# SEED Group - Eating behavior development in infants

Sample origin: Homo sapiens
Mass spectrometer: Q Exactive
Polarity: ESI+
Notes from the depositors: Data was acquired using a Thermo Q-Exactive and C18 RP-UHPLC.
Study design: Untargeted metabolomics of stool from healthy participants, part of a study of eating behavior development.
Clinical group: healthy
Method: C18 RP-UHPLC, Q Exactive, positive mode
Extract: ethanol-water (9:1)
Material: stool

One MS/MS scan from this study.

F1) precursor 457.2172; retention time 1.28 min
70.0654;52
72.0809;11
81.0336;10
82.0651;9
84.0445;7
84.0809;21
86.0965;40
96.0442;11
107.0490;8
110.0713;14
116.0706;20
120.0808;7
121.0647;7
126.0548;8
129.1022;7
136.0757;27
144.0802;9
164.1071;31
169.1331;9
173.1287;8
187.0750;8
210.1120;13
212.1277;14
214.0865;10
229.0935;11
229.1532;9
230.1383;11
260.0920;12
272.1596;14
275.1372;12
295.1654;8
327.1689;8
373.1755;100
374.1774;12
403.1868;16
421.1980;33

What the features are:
F1 (457.2172): C21H33N2O9+; most likely C21H32N2O9 as [M+H]+. No structure assigned. Class: Carboxylic acids and derivatives.
Peak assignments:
70.0654 C4H8N+
72.0809 C4H10N+
81.0336 C5H5O+
82.0651 C5H8N+
84.0445 C4H6NO+
84.0809 C5H10N+
86.0965 C5H12N+
96.0442 C5H6NO+
107.0490 C7H7O+
116.0706 C5H10NO2+
120.0808 C8H10N+
121.0647 C8H9O+
126.0548 C6H8NO2+
129.1022 C6H13N2O+
136.0757 C8H10NO+
144.0802 C10H10N+
164.1071 C10H14NO+
169.1331 C9H17N2O+
173.1287 C8H17N2O2+
187.0750 C12H11O2+
210.1120 C11H16NO3+
212.1277 C11H18NO3+
214.0865 C13H12NO2+
229.0935 C10H15NO5+•
230.1383 C11H20NO4+
295.1654 C15H23N2O4+ (C6H10O5 lost)
327.1689 C19H23N2O3+ (C2H10O6 lost)
373.1755 C20H25N2O5+ (CH8O4 lost)
403.1868 C21H27N2O6+ (3 H2O lost)
421.1980 C21H29N2O7+ (2 H2O lost)
